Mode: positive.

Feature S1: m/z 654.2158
147.0441	6	C9H7O2+
175.0390	19	C10H7O3+
193.0496	17	C10H9O4+
207.0652	100	C11H11O4+
363.0858	4
ID: Ion C33H36NO13+, likely [M+NH4]+ of C33H32O13; structure open. Confidence 0.93. RT = 5.1 min

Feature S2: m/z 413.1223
147.0440	25	C9H7O2+
159.0440	28	C10H7O2+
165.0546	7	C9H9O3+
175.0389	49	C10H7O3+
191.0702	56	C11H11O3+
193.0496	42	C10H9O4+
205.0495	5	C11H9O4+
207.0652	100	C11H11O4+
275.0700	8	C18H11O3+
303.0650	21	C19H11O4+
331.0596	6
335.0909	6
363.0861	25	C21H15O6+ loss of CH6O2
381.0967	6	C21H17O7+ loss of CH4O
413.1227	12	C22H21O8+ (precursor)
ID: Ion formula C22H21O8+; adduct and structure open. Confidence 0.98. RT = 4.4 min

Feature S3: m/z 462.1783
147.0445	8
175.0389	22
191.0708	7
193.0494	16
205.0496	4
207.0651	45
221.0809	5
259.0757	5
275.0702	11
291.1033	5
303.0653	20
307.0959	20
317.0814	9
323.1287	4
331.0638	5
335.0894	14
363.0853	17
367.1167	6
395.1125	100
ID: Unassigned. RT = 4.8 min

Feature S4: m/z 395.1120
175.0391	4	C10H7O3+
189.0546	12	C11H9O3+
190.0624	13	C11H10O3+•
191.0698	7	C11H11O3+
191.0855	6	C15H11+
203.0701	43	C12H11O3+
204.0780	11	C12H12O3+•
219.0804	13	C16H11O+
247.0752	19	C17H11O2+
275.0701	47	C18H11O3+
293.0807	4	C18H13O4+
303.0651	100	C19H11O4+ loss of C3H8O3
307.0962	36	C19H15O4+ loss of C3H4O3
331.0600	25	C20H11O5+ loss of C2H8O2
335.0912	43	C20H15O5+ loss of C2H4O2
363.0862	79	C21H15O6+ loss of CH4O
367.1177	5	C21H19O6+ loss of CO
381.0969	9	C21H17O7+ loss of CH2
395.1124	15	C22H19O7+ (precursor)
ID: Ion formula C22H19O7+; adduct and structure open. Confidence 0.94. RT = 4.9 min

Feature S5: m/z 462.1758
147.0441	4	C9H7O2+
175.0389	12	C10H7O3+
193.0496	6	C10H9O4+
207.0652	25	C11H11O4+
275.0699	11
291.1013	5
303.0649	17
307.0962	24
317.0808	10	C20H13O4+
319.0961	5
335.0912	11	C20H15O5+
363.0862	11	C21H15O6+ loss of C2H13NO3
395.1123	100	C22H19O7+ loss of CH9NO2
ID: Ion C23H28NO9+, likely [M+NH4]+ of C23H24O9; structure open. Confidence 0.98. RT = 4.8 min

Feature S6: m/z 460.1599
205.0495	28	C11H9O4+
207.0651	6	C11H11O4+
235.0752	6	C16H11O2+
263.0701	14	C17H11O3+
291.0654	15
295.0965	5	C18H15O4+
307.0964	5	C19H15O4+
319.0600	24
323.0912	22	C19H15O5+
333.0753	5
335.0912	30	C20H15O5+
351.0861	100	C20H15O6+
379.0807	6
393.0978	4	C22H17O7+ loss of CH9NO2
ID: Ion C23H26NO9+, likely [M+NH4]+ of C23H22O9; structure open. Confidence 0.99. RT = 5.1 min

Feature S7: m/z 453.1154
175.0394	5	C10H7O3+
188.0446	5
193.0499	4	C10H9O4+
202.0602	42	C10H11NaO3+•
203.0668	10
215.0312	9	C10H8NaO4+
246.0494	5
247.0565	4
286.0814	5
333.1092	8
365.1354	11
377.0995	43	C20H18NaO6+ loss of C2H4O3
389.0631	4
409.1258	100	C21H22NaO7+ loss of CO2
421.0893	21	C21H18NaO8+ loss of CH4O
453.1151	55	C22H22NaO9+ (precursor)
ID: Ion C22H22NaO9+, likely [M+Na]+ of C22H22O9; structure open. Confidence 0.96. RT = 4.6 min

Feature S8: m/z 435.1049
199.0366	14	C10H8NaO3+
207.0651	9	C11H11O4+
208.0686	9
227.0317	9	C11H8NaO4+
228.0392	39	C11H9NaO4+•
229.0471	100	C11H10NaO4+
230.0549	16	C11H11NaO4+•
231.0627	34	C11H12NaO4+
354.1049	6
391.1157	9	C21H20NaO6+ loss of CO2
403.0786	23	C21H16NaO7+ loss of CH4O
435.1046	31	C22H20NaO8+ (precursor)
ID: Ion formula C22H20NaO8+; adduct and structure open. Confidence 0.95. RT = 5.0 min

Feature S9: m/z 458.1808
81.0704	22	C6H9+
123.1171	20	C9H15+
169.1226	6	C10H17O2+
175.0387	11	C10H7O3+
193.0500	15	C10H9O4+
207.0651	37	C11H11O4+
219.0802	5	C16H11O+
247.0756	5	C17H11O2+
249.0785	29	C16H11NO2+•
275.0701	24
291.1022	4	C19H15O3+
303.0656	26
307.0963	17	C19H15O4+
331.0598	35
335.0910	62
337.1060	8
343.1757	6
351.1226	8	C21H19O5+
353.1025	8	C20H17O6+
363.0861	100	C21H15O6+ loss of C3H13NO2
367.1192	11	C21H19O6+ loss of C3H9NO2
381.0974	36	C21H17O7+ loss of C3H11NO
395.1129	22	C22H19O7+ loss of C2H9NO
ID: Ion formula C24H28NO8+; adduct and structure open. Confidence 0.91. RT = 4.9 min

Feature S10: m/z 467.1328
198.0287	32	C10H7NaO3+•
202.0602	4
229.0469	6	C11H10NaO4+
257.0418	11	C12H10NaO5+
271.0580	5	C13H12NaO5+
272.0651	6
313.0677	12
347.1251	8	C20H20NaO4+
379.1515	75	C21H24NaO5+ loss of C2O4
391.1149	61	C21H20NaO6+ loss of C2H4O3
403.0783	10
423.1412	53	C22H24NaO7+ loss of CO2
435.1048	100	C22H20NaO8+ loss of CH4O
467.1324	44	C23H24NaO9+ (precursor)
ID: Ion C23H24NaO9+, likely [M+Na]+ of C23H24O9; structure open. Confidence 0.97. RT = 4.8 min

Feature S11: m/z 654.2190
147.0443	16	C9H7O2+
149.0596	30	C9H9O2+
175.0393	19	C10H7O3+
191.0712	14	C11H11O3+
193.0496	38	C10H9O4+
205.0497	16	C11H9O4+
207.0653	56	C11H11O4+
275.0698	32
303.0649	52	C19H11O4+
307.0959	37
317.0807	11	C20H13O4+
321.0755	12	C19H13O5+
331.0593	54
335.0916	100	C20H15O5+
345.0756	10	C21H13O5+
353.1021	12	C20H17O6+
363.0862	89	C21H15O6+
365.1022	29	C21H17O6+
367.1169	36
389.0659	19	C22H13O7+
395.1124	17	C22H19O7+
491.1102	10
493.1282	11	C30H21O7+
509.1222	13
525.1537	9
537.1176	18	C31H21O9+
551.1308	24
569.1458	22	C32H25O10+ loss of CH11NO3
ID: Ion C33H36NO13+, likely [M+NH4]+ of C33H32O13; structure open. Confidence 0.92. RT = 4.7 min

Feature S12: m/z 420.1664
147.0444	11	C9H7O2+
149.0600	5	C9H9O2+
151.0757	7	C9H11O2+
163.0388	9	C9H7O3+
165.0546	7	C9H9O3+
175.0390	37	C10H7O3+
179.0702	23	C10H11O3+
193.0497	32	C10H9O4+
207.0652	100	C11H11O4+
247.0750	6
249.0918	13
251.1065	14	C17H15O2+
265.0859	14
275.0697	9
277.0873	8	C18H13O3+
279.1015	14	C18H15O3+
293.0805	18
297.1119	13	C18H17O4+
307.0963	37	C19H15O4+
311.1277	17	C19H19O4+
321.0744	10
323.1284	7	C20H19O4+ loss of CH7NO4
325.1066	20
335.0912	13	C20H15O5+ loss of CH11NO3
339.1231	14	C20H19O5+ loss of CH7NO3
353.1017	40	C20H17O6+ loss of CH9NO2
367.1159	8
385.1278	37
ID: Ion C21H26NO8+, likely [M+NH4]+ of C21H22O8; structure open. Confidence 0.99. RT = 4.5 min

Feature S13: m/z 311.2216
81.0705	15	C6H9+
83.0498	10	C5H7O+
91.0548	14	C7H7+
93.0704	23	C7H9+
95.0497	13	C6H7O+
95.0859	29	C7H11+
97.1016	11	C7H13+
99.0808	17	C6H11O+
105.0704	9	C8H9+
107.0859	11	C8H11+
109.1015	35	C8H13+
119.0859	14	C9H11+
121.1017	8	C9H13+
133.1014	12	C10H13+
137.0961	13	C9H13O+
139.1118	39	C9H15O+
151.1118	45	C10H15O+
155.1066	21	C9H15O2+
159.1171	9	C12H15+
161.0960	14	C11H13O+
163.1123	10	C11H15O+
165.1276	8	C11H17O+
173.1173	10	C9H17O3+
177.1275	19	C12H17O+
195.1381	8	C12H19O2+
275.2007	34	C18H27O2+ loss of 2 H2O
293.2110	100	C18H29O3+ loss of H2O
311.2206	17	C18H31O4+ (precursor)
ID: Ion formula C18H31O4+; adduct and structure open. Confidence 1.00. RT = 4.6 min

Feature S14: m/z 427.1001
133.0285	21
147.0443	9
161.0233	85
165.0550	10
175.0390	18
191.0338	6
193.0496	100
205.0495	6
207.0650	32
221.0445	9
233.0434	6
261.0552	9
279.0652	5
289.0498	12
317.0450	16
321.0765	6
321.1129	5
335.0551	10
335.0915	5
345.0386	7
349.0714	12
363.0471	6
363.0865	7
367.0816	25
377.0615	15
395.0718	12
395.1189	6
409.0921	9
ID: No annotation. RT = 5.1 min

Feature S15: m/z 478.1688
135.0442	4	C8H7O2+
147.0439	11	C9H7O2+
163.0389	32	C9H7O3+
173.0233	11
175.0389	30	C10H7O3+
177.0547	5	C10H9O3+
191.0338	82	C10H7O4+
191.0696	6
193.0496	30	C10H9O4+
205.0494	20	C11H9O4+
207.0652	100	C11H11O4+
223.0600	74	C11H11O5+
319.0599	4
379.0811	10	C21H15O7+ loss of C2H13NO3
411.1083	5	C22H19O8+ loss of CH9NO2
ID: Ion C23H28NO10+, likely [M+NH4]+ of C23H24O10; structure open. Confidence 0.98. RT = 4.5 min

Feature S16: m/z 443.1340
205.0495	7	C11H9O4+
207.0808	5	C15H11O+
235.0753	9	C16H11O2+
263.0703	21	C17H11O3+
291.0649	19	C18H11O4+
295.0962	7	C18H15O4+
319.0599	25
323.0912	28	C19H15O5+
333.0753	7
351.0862	100	C20H15O6+ loss of C3H8O3
ID: Ion formula C23H23O9+; adduct and structure open. This ion alone may not settle the call. Confidence 0.96. RT = 5.1 min

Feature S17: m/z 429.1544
131.0491	4	C9H7O+
159.0440	34	C10H7O2+
161.0596	6	C10H9O2+
175.0389	6	C10H7O3+
189.0546	28	C11H9O3+
190.0623	26	C11H10O3+•
191.0702	100	C11H11O3+
193.0859	5	C11H13O3+
221.0807	28	C12H13O4+
347.0913	6	C21H15O5+ loss of C2H10O3
365.1019	20	C21H17O6+ loss of C2H8O2
397.1280	25	C22H21O7+ loss of CH4O
ID: Ion C23H25O8+, likely [M+H]+ of C23H24O8; structure open. Confidence 0.88. RT = 4.8 min.
Structure candidates for C23H24O8 [M+H]+, most likely first: COC(=O)C=Cc1ccc(OCOc2ccc(C=CC(=O)OC)cc2OC)c(OC)c1, p=0.18; COC(=O)C=Cc1cc(OC)c2c(c1)C(C(=O)OC)C(c1ccc(OC)c(OC)c1)O2, p=0.07; not listed, p=0.75

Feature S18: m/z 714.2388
133.0289	6	C8H5O2+
147.0450	8	C9H7O2+
161.0233	45	C9H5O3+
161.0596	5	C10H9O2+
165.0552	7	C9H9O3+
175.0391	21	C10H7O3+
193.0495	100	C10H9O4+
205.0506	9	C11H9O4+
207.0651	91	C11H11O4+
221.0446	50	C11H9O5+
221.0795	13
233.0434	14
289.0497	12
317.0432	17
323.0939	4
345.0415	7
349.0702	24
351.0875	8	C20H15O6+
363.0881	6	C21H15O6+
367.0802	27
377.0651	35
395.0756	65
409.0910	21
427.1022	33	C22H19O9+
583.1248	5	C32H23O11+
ID: Ion C35H40NO15+, likely [M+NH4]+ of C35H36O15; structure open. Confidence 0.90. RT = 5.1 min

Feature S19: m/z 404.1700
93.0704	4	C7H9+
121.0650	7	C8H9O+
147.0440	13	C9H7O2+
149.0597	100	C9H9O2+
175.0389	35	C10H7O3+
181.0859	7	C10H13O3+
193.0496	29	C10H9O4+
207.0652	92	C11H11O4+
ID: Ion formula C21H26NO7+; adduct and structure open. Confidence 0.99. RT = 5.0 min

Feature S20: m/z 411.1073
145.0284	4	C9H5O2+
173.0234	16
187.0390	13	C11H7O3+
191.0338	13	C10H7O4+
205.0495	100	C11H9O4+
206.0573	16	C11H10O4+•
207.0650	18	C11H11O4+
219.0650	12	C12H11O4+
263.0702	4	C17H11O3+
291.0650	7	C18H11O4+
319.0601	8	C19H11O5+ loss of C3H8O3
351.0861	7	C20H15O6+ loss of C2H4O2
379.0811	10	C21H15O7+ loss of CH4O
397.0918	5	C21H17O8+ loss of CH2
411.1069	5	C22H19O8+ (precursor)
ID: Tentative composition C22H19O8+. Confidence 0.52. RT = 4.6 min

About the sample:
Sample origin: Stachytarpheta cayennensis
Mass spectrometer: Q Exactive
Extract: methanol-water (4:1)
Latitude and longitude as deposited: 21.63 N, 158.05 W
Method: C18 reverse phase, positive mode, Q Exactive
Material: plant
Project: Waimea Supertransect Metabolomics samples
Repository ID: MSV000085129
